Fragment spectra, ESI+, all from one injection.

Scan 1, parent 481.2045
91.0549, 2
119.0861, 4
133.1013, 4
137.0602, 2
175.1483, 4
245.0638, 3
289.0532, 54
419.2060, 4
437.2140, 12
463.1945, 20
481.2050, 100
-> C22H34NaO10+; most likely C22H34O10 as [M+Na]+. No structure assigned. Confidence 0.95. Energy setting: 27.5.
Assigned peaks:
- 91.0549: C7H7+
- 119.0861: C9H11+
- 133.1013: C10H13+
- 137.0602: C8H9O2+
- 175.1483: C13H19+
- 245.0638: C8H14NaO7+
- 289.0532: C9H14NaO9+
- 419.2060: C21H32NaO7+ loss of CH2O3
- 463.1945: C22H32NaO9+ loss of H2O
- 481.2050: C22H34NaO10+ precursor

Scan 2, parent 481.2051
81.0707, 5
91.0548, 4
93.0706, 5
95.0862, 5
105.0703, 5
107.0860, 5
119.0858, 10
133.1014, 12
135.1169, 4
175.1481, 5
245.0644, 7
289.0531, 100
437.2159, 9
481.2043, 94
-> C22H34NaO10+; most likely C22H34O10 as [M+Na]+. No structure assigned. Confidence 0.96. Energy setting: 27.5.
Assigned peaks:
- 81.0707: C6H9+
- 91.0548: C7H7+
- 93.0706: C7H9+
- 95.0862: C7H11+
- 105.0703: C8H9+
- 107.0860: C8H11+
- 119.0858: C9H11+
- 133.1014: C10H13+
- 135.1169: C10H15+
- 175.1481: C13H19+
- 245.0644: C8H14NaO7+
- 289.0531: C9H14NaO9+
- 437.2159: C21H34NaO8+ loss of CO2
- 481.2043: C22H34NaO10+ precursor

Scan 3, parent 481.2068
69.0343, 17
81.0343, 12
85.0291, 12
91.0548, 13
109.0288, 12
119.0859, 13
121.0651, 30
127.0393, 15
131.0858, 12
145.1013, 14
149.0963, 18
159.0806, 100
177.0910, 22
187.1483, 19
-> Ion formula C24H33O10+; adduct and structure open. Confidence 0.93. Energy setting: 27.5.
Assigned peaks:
- 69.0343: C4H5O+
- 81.0343: C5H5O+
- 85.0291: C4H5O2+
- 91.0548: C7H7+
- 109.0288: C6H5O2+
- 119.0859: C9H11+
- 121.0651: C8H9O+
- 127.0393: C6H7O3+
- 131.0858: C10H11+
- 145.1013: C11H13+
- 149.0963: C10H13O+
- 159.0806: C11H11O+
- 177.0910: C11H13O2+
- 187.1483: C14H19+

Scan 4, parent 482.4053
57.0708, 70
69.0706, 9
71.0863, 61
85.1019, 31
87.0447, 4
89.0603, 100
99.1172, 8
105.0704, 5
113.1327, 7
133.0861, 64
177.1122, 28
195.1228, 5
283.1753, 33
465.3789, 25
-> C25H56NO7+; most likely C25H52O7 as [M+NH4]+. No structure assigned. Class: Organooxygen compounds. Confidence 0.91. Energy setting: 27.5.
Assigned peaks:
- 57.0708: C4H9+
- 69.0706: C5H9+
- 71.0863: C5H11+
- 85.1019: C6H13+
- 87.0447: C4H7O2+
- 99.1172: C7H15+
- 105.0704: C8H9+
- 113.1327: C8H17+
- 195.1228: C8H19O5+
- 283.1753: C12H27O7+
- 465.3789: C25H53O7+ loss of NH3
Candidates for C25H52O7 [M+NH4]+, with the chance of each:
- 30% CCCCCCCCCCCCCOCCOCCOCCOCCOCCOCCO
- 10% CC(C)CCCCCCCCCCOCCOCCOCCOCCOCCOCCO
- 60% other

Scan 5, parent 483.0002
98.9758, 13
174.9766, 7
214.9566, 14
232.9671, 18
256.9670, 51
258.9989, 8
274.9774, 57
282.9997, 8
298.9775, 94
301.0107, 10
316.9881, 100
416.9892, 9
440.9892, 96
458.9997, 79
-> Not annotated. Energy setting: 27.5.

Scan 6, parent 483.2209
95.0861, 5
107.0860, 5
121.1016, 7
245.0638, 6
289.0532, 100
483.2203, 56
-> C22H36NaO10+; most likely C22H36O10 as [M+Na]+. No structure assigned. Confidence 0.94. Energy setting: 27.5.
Assigned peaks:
- 95.0861: C7H11+
- 107.0860: C8H11+
- 121.1016: C9H13+
- 245.0638: C8H14NaO7+
- 289.0532: C9H14NaO9+
- 483.2203: C22H36NaO10+ precursor

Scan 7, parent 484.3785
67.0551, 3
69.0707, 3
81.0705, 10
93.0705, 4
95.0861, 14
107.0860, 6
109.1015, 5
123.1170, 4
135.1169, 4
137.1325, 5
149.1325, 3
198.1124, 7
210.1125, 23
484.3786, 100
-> Tentative composition C31H50NO3+. Confidence 0.78. Energy setting: 27.5.
Assigned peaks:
- 67.0551: C5H7+
- 69.0707: C5H9+
- 81.0705: C6H9+
- 93.0705: C7H9+
- 95.0861: C7H11+
- 107.0860: C8H11+
- 109.1015: C8H13+
- 123.1170: C9H15+
- 135.1169: C10H15+
- 137.1325: C10H17+
- 149.1325: C11H17+
- 198.1124: C10H16NO3+
- 210.1125: C11H16NO3+
- 484.3786: C31H50NO3+ precursor

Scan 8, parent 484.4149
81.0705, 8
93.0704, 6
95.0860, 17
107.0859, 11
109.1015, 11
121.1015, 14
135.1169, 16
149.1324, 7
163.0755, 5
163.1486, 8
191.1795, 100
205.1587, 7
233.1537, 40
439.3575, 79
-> Tentative composition C32H54NO2+. Confidence 0.63. Energy setting: 27.5.
Assigned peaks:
- 81.0705: C6H9+
- 93.0704: C7H9+
- 95.0860: C7H11+
- 107.0859: C8H11+
- 109.1015: C8H13+
- 121.1015: C9H13+
- 135.1169: C10H15+
- 149.1324: C11H17+
- 163.0755: C10H11O2+
- 163.1486: C12H19+
- 191.1795: C14H23+
- 205.1587: C14H21O+
- 233.1537: C15H21O2+
- 439.3575: C30H47O2+ loss of C2H7N

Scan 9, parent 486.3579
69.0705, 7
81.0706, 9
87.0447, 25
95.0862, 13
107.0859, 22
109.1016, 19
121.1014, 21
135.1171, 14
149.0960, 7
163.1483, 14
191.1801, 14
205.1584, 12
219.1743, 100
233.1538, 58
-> Ion formula C30H48NO4+; adduct and structure open. Confidence 0.99. Energy setting: 27.5.
Assigned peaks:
- 69.0705: C5H9+
- 81.0706: C6H9+
- 87.0447: C4H7O2+
- 95.0862: C7H11+
- 107.0859: C8H11+
- 109.1016: C8H13+
- 121.1014: C9H13+
- 135.1171: C10H15+
- 149.0960: C10H13O+
- 163.1483: C12H19+
- 191.1801: C14H23+
- 205.1584: C14H21O+
- 219.1743: C15H23O+
- 233.1538: C15H21O2+

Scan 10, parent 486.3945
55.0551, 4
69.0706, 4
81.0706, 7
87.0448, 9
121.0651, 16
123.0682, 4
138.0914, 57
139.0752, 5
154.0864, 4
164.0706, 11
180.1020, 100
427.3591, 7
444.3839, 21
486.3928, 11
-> Ion formula C31H52NO3+; adduct and structure open. Confidence 0.98. Energy setting: 27.5.
Assigned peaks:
- 55.0551: C4H7+
- 69.0706: C5H9+
- 81.0706: C6H9+
- 87.0448: C4H7O2+
- 121.0651: C8H9O+
- 138.0914: C8H12NO+
- 139.0752: C8H11O2+
- 154.0864: C8H12NO2+
- 164.0706: C9H10NO2+
- 180.1020: C10H14NO2+
- 427.3591: C29H47O2+ loss of C2H5NO
- 444.3839: C29H50NO2+ loss of C2H2O
- 486.3928: C31H52NO3+ precursor

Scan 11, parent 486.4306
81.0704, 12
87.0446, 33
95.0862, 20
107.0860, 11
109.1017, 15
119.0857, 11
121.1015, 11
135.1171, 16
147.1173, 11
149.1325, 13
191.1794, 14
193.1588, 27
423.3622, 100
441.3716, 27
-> Ion formula C32H56NO2+; adduct and structure open. Class: Prenol lipids. Confidence 0.95. Energy setting: 27.5.
Assigned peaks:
- 81.0704: C6H9+
- 87.0446: C4H7O2+
- 95.0862: C7H11+
- 107.0860: C8H11+
- 109.1017: C8H13+
- 119.0857: C9H11+
- 121.1015: C9H13+
- 135.1171: C10H15+
- 147.1173: C11H15+
- 149.1325: C11H17+
- 191.1794: C14H23+
- 193.1588: C13H21O+
- 423.3622: C30H47O+ loss of C2H9NO

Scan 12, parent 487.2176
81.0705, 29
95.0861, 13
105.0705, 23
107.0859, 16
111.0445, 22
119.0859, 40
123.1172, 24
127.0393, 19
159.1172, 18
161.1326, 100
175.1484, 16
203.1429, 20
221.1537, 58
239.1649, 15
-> C23H35O11+; most likely C23H34O11 as [M+H]+. No structure assigned. Confidence 0.86. Energy setting: 27.5.
Assigned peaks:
- 81.0705: C6H9+
- 95.0861: C7H11+
- 105.0705: C8H9+
- 107.0859: C8H11+
- 111.0445: C6H7O2+
- 119.0859: C9H11+
- 123.1172: C9H15+
- 127.0393: C6H7O3+
- 159.1172: C12H15+
- 161.1326: C12H17+
- 175.1484: C13H19+
- 203.1429: C14H19O+
- 221.1537: C14H21O2+
- 239.1649: C14H23O3+

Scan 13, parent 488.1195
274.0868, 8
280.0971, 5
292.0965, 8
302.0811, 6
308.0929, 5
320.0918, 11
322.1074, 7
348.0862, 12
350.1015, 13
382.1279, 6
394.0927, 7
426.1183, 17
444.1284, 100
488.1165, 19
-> No confident match or formula. Energy setting: 27.5.

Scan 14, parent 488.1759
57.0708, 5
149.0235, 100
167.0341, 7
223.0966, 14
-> C21H30NO12+; most likely C21H26O12 as [M+NH4]+. No structure assigned. Class: Carboxylic acids and derivatives. Confidence 0.98. Energy setting: 27.5.
Assigned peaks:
- 57.0708: C4H9+
- 149.0235: C8H5O3+
- 167.0341: C8H7O4+
- 223.0966: C12H15O4+
Candidates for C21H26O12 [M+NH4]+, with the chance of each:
- 17% CCCCOC(=O)c1ccccc1C(=O)OC1OC(COC(=O)CC(=O)O)C(O)C(O)C1O (in silico)
- 83% other

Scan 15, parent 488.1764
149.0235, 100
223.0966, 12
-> C21H30NO12+; most likely C21H26O12 as [M+NH4]+. No structure assigned. Class: Carboxylic acids and derivatives. Confidence 0.98. Energy setting: 27.5.
Assigned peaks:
- 149.0235: C8H5O3+
- 223.0966: C12H15O4+
Candidates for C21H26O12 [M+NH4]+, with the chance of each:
- 17% CCCCOC(=O)c1ccccc1C(=O)OC1OC(COC(=O)CC(=O)O)C(O)C(O)C1O (in silico)
- 83% other

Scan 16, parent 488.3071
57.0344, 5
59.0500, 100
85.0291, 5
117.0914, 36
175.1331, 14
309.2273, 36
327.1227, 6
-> C21H46NO11+; most likely C21H42O11 as [M+NH4]+. No structure assigned. Confidence 0.98. Energy setting: 27.5.
Assigned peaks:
- 57.0344: C3H5O+
- 59.0500: C3H7O+
- 85.0291: C4H5O2+
- 117.0914: C6H13O2+
- 175.1331: C9H19O3+
- 309.2273: C15H33O6+

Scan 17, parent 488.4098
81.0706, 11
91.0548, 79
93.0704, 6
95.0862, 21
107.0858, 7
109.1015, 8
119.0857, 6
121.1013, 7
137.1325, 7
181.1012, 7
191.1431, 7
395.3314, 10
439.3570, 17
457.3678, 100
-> Ion formula C31H54NO3+; adduct and structure open. Confidence 0.98. Energy setting: 27.5.
Assigned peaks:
- 81.0706: C6H9+
- 91.0548: C7H7+
- 93.0704: C7H9+
- 95.0862: C7H11+
- 107.0858: C8H11+
- 109.1015: C8H13+
- 119.0857: C9H11+
- 121.1013: C9H13+
- 137.1325: C10H17+
- 181.1012: C14H13+
- 191.1431: C13H19O+
- 395.3314: C28H43O+ loss of C3H11NO2
- 439.3570: C30H47O2+ loss of CH7NO
- 457.3678: C30H49O3+ loss of CH5N

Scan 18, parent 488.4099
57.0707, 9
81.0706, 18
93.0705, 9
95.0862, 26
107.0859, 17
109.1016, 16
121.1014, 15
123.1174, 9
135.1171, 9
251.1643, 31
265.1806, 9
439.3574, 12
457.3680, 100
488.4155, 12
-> Ion formula C31H54NO3+; adduct and structure open. Confidence 0.98. Energy setting: 27.5.
Assigned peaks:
- 57.0707: C4H9+
- 81.0706: C6H9+
- 93.0705: C7H9+
- 95.0862: C7H11+
- 107.0859: C8H11+
- 109.1016: C8H13+
- 121.1014: C9H13+
- 123.1174: C9H15+
- 135.1171: C10H15+
- 251.1643: C15H23O3+
- 265.1806: C16H25O3+
- 439.3574: C30H47O2+ loss of CH7NO
- 457.3680: C30H49O3+ loss of CH5N
- 488.4155: C31H54NO3+ precursor

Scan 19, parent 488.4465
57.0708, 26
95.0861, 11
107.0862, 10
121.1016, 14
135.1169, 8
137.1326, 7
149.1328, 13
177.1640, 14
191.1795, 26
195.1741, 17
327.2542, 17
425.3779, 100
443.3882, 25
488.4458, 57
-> Ion formula C32H58NO2+; adduct and structure open. Confidence 0.99. Energy setting: 27.5.
Assigned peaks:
- 57.0708: C4H9+
- 95.0861: C7H11+
- 107.0862: C8H11+
- 121.1016: C9H13+
- 135.1169: C10H15+
- 137.1326: C10H17+
- 149.1328: C11H17+
- 177.1640: C13H21+
- 191.1795: C14H23+
- 195.1741: C13H23O+
- 425.3779: C30H49O+ loss of C2H9NO
- 443.3882: C30H51O2+ loss of C2H7N
- 488.4458: C32H58NO2+ precursor

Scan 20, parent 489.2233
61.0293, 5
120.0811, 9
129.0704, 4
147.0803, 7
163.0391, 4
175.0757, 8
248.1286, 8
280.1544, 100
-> No confident match or formula. Energy setting: 27.5.

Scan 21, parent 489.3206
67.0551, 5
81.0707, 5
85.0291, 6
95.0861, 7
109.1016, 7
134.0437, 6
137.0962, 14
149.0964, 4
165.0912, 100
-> Ion formula C29H45O6+; adduct and structure open. Class: Prenol lipids. Confidence 0.99. Energy setting: 27.5.
Assigned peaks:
- 67.0551: C5H7+
- 81.0707: C6H9+
- 85.0291: C4H5O2+
- 95.0861: C7H11+
- 109.1016: C8H13+
- 137.0962: C9H13O+
- 149.0964: C10H13O+
- 165.0912: C10H13O2+

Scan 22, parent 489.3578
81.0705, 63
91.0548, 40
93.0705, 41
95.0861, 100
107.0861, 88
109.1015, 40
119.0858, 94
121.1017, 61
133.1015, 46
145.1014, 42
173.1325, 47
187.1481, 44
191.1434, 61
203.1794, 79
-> Ion formula C30H49O5+; adduct and structure open. Confidence 1.00. Energy setting: 27.5.
Assigned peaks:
- 81.0705: C6H9+
- 91.0548: C7H7+
- 93.0705: C7H9+
- 95.0861: C7H11+
- 107.0861: C8H11+
- 109.1015: C8H13+
- 119.0858: C9H11+
- 121.1017: C9H13+
- 133.1015: C10H13+
- 145.1014: C11H13+
- 173.1325: C13H17+
- 187.1481: C14H19+
- 191.1434: C13H19O+
- 203.1794: C15H23+

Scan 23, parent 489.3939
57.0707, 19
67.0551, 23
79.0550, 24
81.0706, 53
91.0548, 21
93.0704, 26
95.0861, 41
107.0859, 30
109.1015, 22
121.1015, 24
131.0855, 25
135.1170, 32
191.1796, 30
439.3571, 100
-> Ion formula C31H53O4+; adduct and structure open. Confidence 0.97. Energy setting: 27.5.
Assigned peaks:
- 57.0707: C4H9+
- 67.0551: C5H7+
- 79.0550: C6H7+
- 81.0706: C6H9+
- 91.0548: C7H7+
- 93.0704: C7H9+
- 95.0861: C7H11+
- 107.0859: C8H11+
- 109.1015: C8H13+
- 121.1015: C9H13+
- 131.0855: C10H11+
- 135.1170: C10H15+
- 191.1796: C14H23+
- 439.3571: C30H47O2+ loss of CH6O2

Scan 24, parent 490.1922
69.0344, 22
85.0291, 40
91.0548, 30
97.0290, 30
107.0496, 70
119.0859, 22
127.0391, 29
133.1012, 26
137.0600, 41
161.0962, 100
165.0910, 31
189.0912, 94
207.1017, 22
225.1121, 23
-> C21H32NO12+; most likely C21H28O12 as [M+NH4]+. No structure assigned. Confidence 0.92. Energy setting: 27.5.
Assigned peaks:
- 69.0344: C4H5O+
- 85.0291: C4H5O2+
- 91.0548: C7H7+
- 97.0290: C5H5O2+
- 107.0496: C7H7O+
- 119.0859: C9H11+
- 127.0391: C6H7O3+
- 133.1012: C10H13+
- 137.0600: C8H9O2+
- 161.0962: C11H13O+
- 165.0910: C10H13O2+
- 189.0912: C12H13O2+
- 207.1017: C12H15O3+
- 225.1121: C12H17O4+

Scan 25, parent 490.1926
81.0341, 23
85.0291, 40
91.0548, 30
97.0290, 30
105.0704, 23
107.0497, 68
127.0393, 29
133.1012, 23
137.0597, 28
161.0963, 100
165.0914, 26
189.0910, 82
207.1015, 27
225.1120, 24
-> C21H32NO12+; most likely C21H28O12 as [M+NH4]+. No structure assigned. Confidence 0.93. Energy setting: 27.5.
Assigned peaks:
- 81.0341: C5H5O+
- 85.0291: C4H5O2+
- 91.0548: C7H7+
- 97.0290: C5H5O2+
- 105.0704: C8H9+
- 107.0497: C7H7O+
- 127.0393: C6H7O3+
- 133.1012: C10H13+
- 137.0597: C8H9O2+
- 161.0963: C11H13O+
- 165.0914: C10H13O2+
- 189.0910: C12H13O2+
- 207.1015: C12H15O3+
- 225.1120: C12H17O4+

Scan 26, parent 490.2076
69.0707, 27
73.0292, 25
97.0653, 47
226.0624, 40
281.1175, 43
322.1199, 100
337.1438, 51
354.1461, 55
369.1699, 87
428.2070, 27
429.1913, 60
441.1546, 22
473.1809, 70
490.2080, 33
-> The ion is best explained as C25H32NO9+. Energy setting: 27.5.
Assigned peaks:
- 69.0707: C5H9+
- 73.0292: C3H5O2+
- 97.0653: C6H9O+
- 226.0624: C14H10O3+•
- 281.1175: C18H17O3+
- 322.1199: C20H18O4+•
- 337.1438: C21H21O4+
- 354.1461: C21H22O5+•
- 369.1699: C22H25O5+
- 428.2070: C24H30NO6+ loss of CH2O3
- 429.1913: C24H29O7+ loss of CH3NO2
- 441.1546: C24H25O8+ loss of CH7NO
- 473.1809: C25H29O9+ loss of NH3
- 490.2080: C25H32NO9+ precursor

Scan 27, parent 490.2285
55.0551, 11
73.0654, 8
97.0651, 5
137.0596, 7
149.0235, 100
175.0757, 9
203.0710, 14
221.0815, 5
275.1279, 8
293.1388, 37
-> C22H36NO11+; most likely C22H32O11 as [M+NH4]+. No structure assigned. Confidence 0.98. Energy setting: 27.5.
Assigned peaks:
- 55.0551: C4H7+
- 73.0654: C4H9O+
- 97.0651: C6H9O+
- 137.0596: C8H9O2+
- 149.0235: C8H5O3+
- 175.0757: C11H11O2+
- 203.0710: C12H11O3+
- 221.0815: C12H13O4+
- 293.1388: C16H21O5+

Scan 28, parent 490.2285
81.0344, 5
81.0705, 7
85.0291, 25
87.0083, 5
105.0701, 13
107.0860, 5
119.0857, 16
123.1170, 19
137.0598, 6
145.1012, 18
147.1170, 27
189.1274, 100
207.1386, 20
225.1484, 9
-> C22H36NO11+; most likely C22H32O11 as [M+NH4]+. No structure assigned. Confidence 0.95. Energy setting: 27.5.
Assigned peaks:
- 81.0344: C5H5O+
- 81.0705: C6H9+
- 85.0291: C4H5O2+
- 87.0083: C3H3O3+
- 105.0701: C8H9+
- 107.0860: C8H11+
- 119.0857: C9H11+
- 123.1170: C9H15+
- 137.0598: C8H9O2+
- 145.1012: C11H13+
- 147.1170: C11H15+
- 189.1274: C13H17O+
- 207.1386: C13H19O2+
- 225.1484: C13H21O3+

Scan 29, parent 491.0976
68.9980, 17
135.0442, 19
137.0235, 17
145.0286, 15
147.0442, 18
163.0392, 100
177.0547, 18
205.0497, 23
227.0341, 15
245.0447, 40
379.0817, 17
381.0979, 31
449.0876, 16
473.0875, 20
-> Ion formula C26H19O10+; adduct and structure open. Confidence 1.00. Energy setting: 27.5.
Assigned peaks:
- 68.9980: C3HO2+
- 135.0442: C8H7O2+
- 137.0235: C7H5O3+
- 145.0286: C9H5O2+
- 147.0442: C9H7O2+
- 163.0392: C9H7O3+
- 177.0547: C10H9O3+
- 205.0497: C11H9O4+
- 227.0341: C13H7O4+
- 245.0447: C13H9O5+
- 379.0817: C21H15O7+
- 449.0876: C24H17O9+ loss of C2H2O
- 473.0875: C26H17O9+ loss of H2O

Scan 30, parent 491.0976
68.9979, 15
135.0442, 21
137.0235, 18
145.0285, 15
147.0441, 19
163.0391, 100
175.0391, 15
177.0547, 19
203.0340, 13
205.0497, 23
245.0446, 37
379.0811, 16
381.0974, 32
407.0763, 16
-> Ion formula C26H19O10+; adduct and structure open. Confidence 1.00. Energy setting: 27.5.
Assigned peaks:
- 68.9979: C3HO2+
- 135.0442: C8H7O2+
- 137.0235: C7H5O3+
- 145.0285: C9H5O2+
- 147.0441: C9H7O2+
- 163.0391: C9H7O3+
- 175.0391: C10H7O3+
- 177.0547: C10H9O3+
- 203.0340: C11H7O4+
- 205.0497: C11H9O4+
- 245.0446: C13H9O5+
- 379.0811: C21H15O7+
- 407.0763: C22H15O8+ loss of C4H4O2

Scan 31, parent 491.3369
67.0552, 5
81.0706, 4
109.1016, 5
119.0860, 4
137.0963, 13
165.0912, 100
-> Tentative composition C29H47O6+. Class: Prenol lipids. Confidence 0.83. Energy setting: 27.5.
Assigned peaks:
- 67.0552: C5H7+
- 81.0706: C6H9+
- 109.1016: C8H13+
- 119.0860: C9H11+
- 137.0963: C9H13O+
- 165.0912: C10H13O2+

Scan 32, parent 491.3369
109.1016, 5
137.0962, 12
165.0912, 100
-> Tentative composition C29H47O6+. Class: Prenol lipids. Confidence 0.83. Energy setting: 27.5.
Assigned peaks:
- 109.1016: C8H13+
- 137.0962: C9H13O+
- 165.0912: C10H13O2+

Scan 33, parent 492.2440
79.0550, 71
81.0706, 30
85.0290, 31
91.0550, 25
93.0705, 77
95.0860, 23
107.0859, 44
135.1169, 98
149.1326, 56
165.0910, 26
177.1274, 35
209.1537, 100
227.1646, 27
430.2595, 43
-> C22H38NO11+; most likely C22H34O11 as [M+NH4]+. No structure assigned. Confidence 0.93. Energy setting: 27.5.
Assigned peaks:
- 79.0550: C6H7+
- 81.0706: C6H9+
- 85.0290: C4H5O2+
- 91.0550: C7H7+
- 93.0705: C7H9+
- 95.0860: C7H11+
- 107.0859: C8H11+
- 135.1169: C10H15+
- 149.1326: C11H17+
- 165.0910: C10H13O2+
- 177.1274: C12H17O+
- 209.1537: C13H21O2+
- 227.1646: C13H23O3+
Candidates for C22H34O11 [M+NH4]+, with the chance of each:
- 15% CCC=CCC1C(CC(=O)OC)CCC1OC1OC(COC(=O)CC(=O)O)C(O)C(O)C1O (in silico)
- 85% other

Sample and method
Organism listed for the study: Adiantum capillus-veneris
Instrument: Q Exactive
Dataset: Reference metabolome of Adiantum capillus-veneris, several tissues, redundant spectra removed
